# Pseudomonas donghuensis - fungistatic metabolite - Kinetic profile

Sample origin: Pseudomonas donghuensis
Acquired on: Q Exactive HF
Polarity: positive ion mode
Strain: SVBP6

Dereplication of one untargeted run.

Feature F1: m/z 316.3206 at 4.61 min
{"data": [[316.3204, 100, "C19H42NO2+ precursor"], [88.0761, 13, "C4H10NO+"], [106.0865, 11, "C4H12NO2+"], [298.3101, 8, "C19H40NO+ (loss of H2O)"], [70.0657, 7, "C4H8N+"], [57.0705, 5, "C4H9+"], [102.0916, 4, "C5H12NO+"], [71.0861, 3, "C5H11+"], [85.1016, 1, "C6H13+"], [79.0774, 1], [272.2949, 1, "C17H38NO+ (loss of C2H4O)"]]}
Interpretation: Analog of Lauryldiethanolamine (CCCCCCCCCCCCN(CCO)CCO); mass difference +42.0470, +C3H6. Ion C19H42NO2+, neutral C19H41NO2. Probably C3H6 more (longer chain); the site is not known. The formula is firmer than the structure.

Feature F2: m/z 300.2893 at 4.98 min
{"data": [[300.2892, 100, "C18H38NO2+ precursor"], [58.0658, 40, "C3H8N+"], [104.0708, 39, "C4H10NO2+ (loss of C14H28)"], [57.0705, 13, "C4H9+"], [71.0860, 10, "C5H11+"], [223.1716, 5], [85.1016, 5, "C6H13+"]]}
Interpretation: The ion is C18H38NO2+. (p = 1.00).
Possible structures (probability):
  laurcetium, CCCCCCCCCCCC[N+](C)(C)CC(=O)OCC as [M]+ (0.06)
  carboxymethyl-dimethyl-tetradecylazanium, CCCCCCCCCCCCCC[N+](C)(C)CC(=O)O as [M+H]+ (0.04)
  something else (0.90)

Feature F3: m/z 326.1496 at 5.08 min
{"data": [[280.1441, 100, "C17H18N3O+ (loss of CH2O2)"], [185.0708, 63, "C11H9N2O+ (loss of C7H11NO2)"], [213.0656, 45, "C12H9N2O2+ (loss of C6H11NO)"], [326.1490, 17, "C18H20N3O3+ precursor"], [212.0820, 9, "C12H10N3O+ (loss of C6H10O2)"], [262.1333, 4, "C17H16N3+ (loss of CH2O2 + H2O)"]]}
Interpretation: Ion C18H20N3O3+, likely [M+H]+ of C18H19N3O3; structure open. (p = 1.00).
Possible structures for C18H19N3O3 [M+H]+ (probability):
  CCC(C)C(NC(=O)c1cc2c(cn1)[nH]c1ccccc12)C(=O)O (0.05)
  CC(C)CC(NC(=O)c1nccc2c1[nH]c1ccccc12)C(=O)O (in silico) (0.04)
  CC(C)CC(NC(=O)c1cc2c(cn1)[nH]c1ccccc12)C(=O)O (0.03)
  something else (0.88)

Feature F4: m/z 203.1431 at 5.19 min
{"data": [[203.1428, 100, "C14H19O+ precursor"], [69.0705, 51, "C5H9+ (loss of C9H10O)"], [157.1009, 45, "C12H13+ (loss of C2H6O)"], [159.1163, 35, "C12H15+ (loss of C2H4O)"], [185.1317, 32, "C14H17+ (loss of H2O)"], [95.0498, 26, "C6H7O+ (loss of C8H12)"], [105.0699, 24, "C8H9+ (loss of C6H10O)"], [133.1009, 24, "C10H13+ (loss of C4H6O)"], [143.0851, 22, "C11H11+ (loss of C3H8O)"], [119.0855, 21, "C9H11+ (loss of C5H8O)"], [145.1006, 19, "C11H13+ (loss of C3H6O)"], [107.0856, 17, "C8H11+ (loss of C6H8O)"], [97.0649, 15, "C6H9O+ (loss of C8H10)"], [170.1085, 13, "C13H14+•"], [131.0856, 12, "C10H11+ (loss of C4H8O)"], [95.0855, 10, "C7H11+ (loss of C7H8O)"], [81.0702, 9, "C6H9+ (loss of C8H10O)"], [91.0545, 9, "C7H7+ (loss of C7H12O)"]]}
Interpretation: The ion is C14H19O+. (p = 1.00)

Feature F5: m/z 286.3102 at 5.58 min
{"data": [[57.0705, 100, "C4H9+"], [71.0861, 69, "C5H11+"], [286.3099, 62, "C18H40NO+ precursor"], [85.1016, 47, "C6H13+"], [76.0397, 11], [83.0855, 4], [55.0548, 4], [69.0702, 3]]}
Interpretation: The ion is C18H40NO+. (p = 1.00)

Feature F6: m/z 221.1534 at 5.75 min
{"data": [[111.0806, 100, "C7H11O+ (loss of C7H10O)"], [91.0578, 94], [121.0649, 75, "C8H9O+ (loss of C6H12O)"], [193.1586, 71, "C13H21O+ (loss of CO)"], [137.0960, 55, "C9H13O+ (loss of C5H8O)"], [57.0705, 54, "C4H9+ (loss of C10H12O2)"], [221.1533, 49, "C14H21O2+ precursor"], [153.0909, 49, "C9H13O2+ (loss of C5H8)"], [175.1481, 48, "C13H19+ (loss of CH2O2)"], [109.1013, 45, "C8H13+ (loss of C6H8O2)"], [73.0473, 41], [83.0861, 40, "C6H11+ (loss of C8H10O2)"], [165.0910, 37, "C10H13O2+ (loss of C4H8)"], [107.0857, 36, "C8H11+ (loss of C6H10O2)"], [133.1012, 28, "C10H13+ (loss of C4H8O2)"], [135.0802, 27, "C9H11O+ (loss of C5H10O)"], [69.0705, 25, "C5H9+ (loss of C9H12O2)"], [119.0856, 24, "C9H11+ (loss of C5H10O2)"]]}
Interpretation: The ion is C14H21O2+. (p = 1.00)

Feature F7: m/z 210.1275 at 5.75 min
{"data": [[210.1276, 100, "C15H16N+ precursor"], [180.0806, 11, "C13H10N+ (loss of C2H6)"], [195.1043, 8, "C14H13N+•"], [194.0968, 8, "C14H12N+ (loss of CH4)"], [182.0963, 8, "C13H12N+ (loss of C2H4)"], [92.0495, 5, "C6H6N+ (loss of C9H10)"], [132.0802, 4, "C9H10N+ (loss of C6H6)"], [67.9857, 3], [125.0177, 3]]}
Interpretation: The ion is C15H16N+. (p = 1.00)

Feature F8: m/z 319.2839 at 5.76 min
{"data": [[89.0600, 100], [57.0704, 54, "C4H9+"], [71.0860, 31, "C5H11+"], [219.1850, 29], [85.1014, 18, "C6H13+"], [133.0857, 13], [303.3342, 10], [151.0962, 8, "C6H15O4+ (loss of C12H24)"], [107.0700, 5, "C4H11O3+"], [87.9143, 5], [57.0371, 5], [74.9930, 4], [56.0783, 4], [74.9876, 4]]}
Interpretation: Level 2: Triethylene Glycol Monododecyl Ether | C18H38O4 | [M+H]+ | CCCCCCCCCCCCOCCOCCOCCO Chain isomers are possible.

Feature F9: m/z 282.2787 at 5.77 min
{"data": [[282.2785, 100, "C18H36NO+ precursor"], [57.0705, 14, "C4H9+"], [69.0704, 13, "C5H9+"], [83.0858, 10, "C6H11+ (loss of C12H25NO)"], [55.0548, 8, "C4H7+"], [97.1016, 7, "C7H13+ (loss of C11H23NO)"], [81.0702, 7, "C6H9+"], [71.0862, 6, "C5H11+"], [67.0550, 6, "C5H7+"], [95.0860, 6, "C7H11+ (loss of C11H25NO)"], [134.0961, 5], [267.9965, 5], [93.0704, 5, "C7H9+ (loss of C11H27NO)"], [109.1011, 4, "C8H13+ (loss of C10H23NO)"], [110.0967, 3, "C7H12N+ (loss of C11H24O)"], [117.8941, 3], [81.0607, 3]]}
Interpretation: The ion is C18H36NO+. (p = 1.00)

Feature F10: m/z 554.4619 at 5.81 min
{"data": [[89.0601, 100], [133.0861, 64], [218.8397, 44], [327.2006, 14, "C14H31O8+"], [177.1118, 13], [303.3311, 9], [57.9792, 6], [74.9749, 6], [95.9158, 5]]}
Interpretation: Ion C29H64NO8+, likely [M+NH4]+ of C29H60O8; structure open. (p = 0.95).
Possible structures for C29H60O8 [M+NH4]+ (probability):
  CCCCCCCCCCCCCCCOCCOCCOCCOCCOCCOCCOCCO (0.24)
  CCCCCCCCCCCCCC(C)OCCOCCOCCOCCOCCOCCOCCO (in silico) (0.06)
  something else (0.70)

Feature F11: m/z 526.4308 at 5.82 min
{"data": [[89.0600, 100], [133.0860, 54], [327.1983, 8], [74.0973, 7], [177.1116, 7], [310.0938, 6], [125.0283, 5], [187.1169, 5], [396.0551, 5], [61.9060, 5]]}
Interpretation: Ion C27H60NO8+, likely [M+NH4]+ of C27H56O8; structure open. Likely class: Organooxygen compounds. (p = 0.96).
Possible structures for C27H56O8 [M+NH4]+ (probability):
  CCCCCCCCCCCCCOCCOCCOCCOCCOCCOCCOCCO (0.19)
  CCCCCCCCCCCC(C)OCCOCCOCCOCCOCCOCCOCCO (in silico) (0.10)
  something else (0.71)

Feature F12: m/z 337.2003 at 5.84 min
{"data": [[149.0960, 100, "C10H13O+ (loss of C9H16O4)"], [81.0704, 33, "C6H9+"], [111.0806, 33, "C7H11O+"], [133.1011, 27, "C10H13+"], [85.0653, 26, "C5H9O+"], [109.0649, 22, "C7H9O+"], [79.0546, 21, "C6H7+"], [57.0705, 21, "C4H9+"], [55.0548, 20, "C4H7+"], [153.0911, 19, "C9H13O2+ (loss of C10H16O3)"], [69.0706, 15, "C5H9+"], [69.0341, 15, "C4H5O+"], [127.0753, 14, "C7H11O2+"], [93.0699, 14, "C7H9+"], [171.1012, 13, "C9H15O3+ (loss of C10H14O2)"], [67.0547, 12, "C5H7+"], [57.0342, 12, "C3H5O+"], [73.0290, 11, "C3H5O2+"]]}
Interpretation: Ion C19H29O5+, likely [M+H]+ of C19H28O5; structure open. (p = 0.93)

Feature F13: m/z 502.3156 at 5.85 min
{"data": [[133.1010, 100, "C10H13+"], [149.0956, 40, "C10H13O+"], [171.1011, 19, "C9H15O3+"], [85.0652, 19, "C5H9O+"], [91.0544, 14, "C7H7+"], [153.0913, 11, "C9H13O2+"], [111.0804, 10], [223.2100, 9], [127.0751, 8], [113.9183, 7], [150.8461, 7], [189.1115, 6, "C9H17O4+"], [100.9599, 5]]}
Interpretation: [M+NH4]+ of C29H40O6; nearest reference c1cc(C2OC(CCC)C3OC(c4ccc(CCC)cc4)OC(C(O)CO)C3O2)ccc1CCC, or a close isomer. (Benzenoids / Benzene and substituted derivatives)

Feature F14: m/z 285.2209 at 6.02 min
{"data": [[229.1584, 100, "C16H21O+ (loss of C4H8)"], [201.1635, 97, "C15H21+ (loss of C5H8O)"], [285.2209, 94, "C20H29O+ precursor"], [257.2263, 27, "C19H29+ (loss of CO)"], [175.1479, 21, "C13H19+ (loss of C7H10O)"], [161.1321, 17, "C12H17+ (loss of C8H12O)"], [97.1013, 15, "C7H13+ (loss of C13H16O)"], [119.0857, 14, "C9H11+ (loss of C11H18O)"], [145.1012, 14, "C11H13+ (loss of C9H16O)"], [243.1748, 9, "C17H23O+ (loss of C3H6)"], [95.0856, 8, "C7H11+ (loss of C13H18O)"], [105.0702, 8, "C8H9+ (loss of C12H20O)"], [109.1013, 7, "C8H13+ (loss of C12H16O)"], [60.0449, 6], [223.2148, 6], [187.1481, 6, "C14H19+ (loss of C6H10O)"], [133.1010, 6, "C10H13+ (loss of C10H16O)"], [173.1326, 5, "C13H17+ (loss of C7H12O)"]]}
Interpretation: The ion is C20H29O+. (p = 1.00)

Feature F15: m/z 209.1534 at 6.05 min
{"data": [[81.0703, 100, "C6H9+ (loss of C7H12O2)"], [95.0858, 78, "C7H11+ (loss of C6H10O2)"], [209.1531, 46, "C13H21O2+ precursor"], [67.0548, 37, "C5H7+ (loss of C8H14O2)"], [93.0703, 32, "C7H9+ (loss of C6H12O2)"], [107.0858, 32, "C8H11+ (loss of C5H10O2)"], [173.1322, 32, "C13H17+ (loss of 2 H2O)"], [131.0855, 20, "C10H11+ (loss of C3H10O2)"], [79.0547, 19, "C6H7+ (loss of C7H14O2)"], [149.1324, 18, "C11H17+ (loss of C2H4O2)"], [97.0651, 15, "C6H9O+ (loss of C7H12O)"], [109.1011, 15, "C8H13+ (loss of C5H8O2)"], [83.0858, 13, "C6H11+ (loss of C7H10O2)"], [121.1011, 13, "C9H13+ (loss of C4H8O2)"], [69.0704, 11, "C5H9+ (loss of C8H12O2)"], [191.1426, 11, "C13H19O+ (loss of H2O)"], [147.1166, 10, "C11H15+ (loss of C2H6O2)"], [91.0542, 9, "C7H7+ (loss of C6H14O2)"]]}
Interpretation: The ion is C13H21O2+. (p = 1.00)

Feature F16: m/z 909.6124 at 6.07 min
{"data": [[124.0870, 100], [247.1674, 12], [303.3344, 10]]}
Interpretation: Not annotated.

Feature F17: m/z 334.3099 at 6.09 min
{"data": [[95.0858, 100, "C7H11+"], [81.0704, 95, "C6H9+"], [109.1014, 62, "C8H13+"], [67.0548, 61, "C5H7+"], [317.2836, 41, "C22H37O+ (loss of NH3)"], [123.1168, 30, "C9H15+"], [121.1013, 23, "C9H13+"], [135.1168, 21, "C10H15+ (loss of C12H25NO)"], [69.0705, 19, "C5H9+"], [93.0703, 19, "C7H9+"], [107.0858, 18, "C8H11+"], [83.0861, 17, "C6H11+"], [149.1323, 15, "C11H17+ (loss of C11H23NO)"], [97.1015, 15, "C7H13+"], [137.1324, 13, "C10H17+ (loss of C12H23NO)"], [334.3105, 10, "C22H40NO+ precursor"], [55.0548, 9, "C4H7+"], [163.1480, 9, "C12H19+ (loss of C10H21NO)"]]}
Interpretation: The ion is C22H40NO+. Likely class: Fatty Acyls. (p = 1.00)

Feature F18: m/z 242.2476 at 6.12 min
{"data": [[242.2472, 100, "C15H32NO+ precursor"], [70.0657, 27, "C4H8N+ (loss of C11H24O)"], [69.0704, 27, "C5H9+ (loss of C10H23NO)"], [84.0812, 24, "C5H10N+ (loss of C10H22O)"], [83.0860, 22, "C6H11+ (loss of C9H21NO)"], [55.0548, 19, "C4H7+ (loss of C11H25NO)"], [57.0705, 19, "C4H9+ (loss of C11H23NO)"], [97.1012, 8, "C7H13+ (loss of C8H19NO)"], [71.0859, 7, "C5H11+ (loss of C10H21NO)"], [85.1012, 6, "C6H13+ (loss of C9H19NO)"], [224.2363, 6, "C15H30N+ (loss of H2O)"], [56.0500, 5, "C3H6N+ (loss of C12H26O)"], [67.0548, 5, "C5H7+ (loss of C10H25NO)"], [95.0860, 5, "C7H11+ (loss of C8H21NO)"], [81.0703, 5, "C6H9+ (loss of C9H23NO)"], [98.0963, 4, "C6H12N+ (loss of C9H20O)"], [156.9214, 3], [83.0548, 3]]}
Interpretation: Ion C15H32NO+, likely [M+H]+ of C15H31NO; structure open. (p = 0.93)

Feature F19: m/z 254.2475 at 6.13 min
{"data": [[72.0449, 100, "C3H6NO+ (loss of C13H26)"], [254.2475, 49, "C16H32NO+ precursor"], [82.0655, 16, "C5H8N+ (loss of C11H24O)"], [69.0705, 11, "C5H9+ (loss of C11H23NO)"], [55.0549, 8, "C4H7+ (loss of C12H25NO)"], [83.0861, 8, "C6H11+ (loss of C10H21NO)"], [68.0499, 7, "C4H6N+ (loss of C12H26O)"], [95.0855, 6, "C7H11+ (loss of C9H21NO)"], [81.0703, 6, "C6H9+ (loss of C10H23NO)"], [57.0704, 6, "C4H9+ (loss of C12H23NO)"], [56.0500, 5, "C3H6N+ (loss of C13H26O)"], [97.1012, 5, "C7H13+ (loss of C9H19NO)"], [67.0547, 5, "C5H7+ (loss of C11H25NO)"], [96.0809, 3]]}
Interpretation: Ion C16H32NO+, likely [M+H]+ of C16H31NO; structure open. (p = 0.95).
Possible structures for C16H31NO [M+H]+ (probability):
  CCCCCCCCCCCCCC=CC=NO (in silico) (0.21)
  something else (0.79)

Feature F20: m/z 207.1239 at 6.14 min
{"data": [[165.1134, 100, "C8H13N4+ (loss of C2H2O)"], [148.0868, 50, "C8H10N3+ (loss of C2H5NO)"], [124.0870, 34, "C6H10N3+ (loss of C4H5NO)"], [166.0975, 34, "C8H12N3O+ (loss of C2H3N)"], [207.1232, 34, "C10H15N4O+ precursor"], [83.0607, 32, "C4H7N2+ (loss of C6H8N2O)"], [115.9637, 11], [66.0341, 7, "C4H4N+ (loss of C6H11N3O)"], [133.9738, 6], [84.0449, 5, "C4H6NO+ (loss of C6H9N3)"], [157.9801, 5], [86.9209, 4]]}
Interpretation: The ion is C10H15N4O+. (p = 1.00)
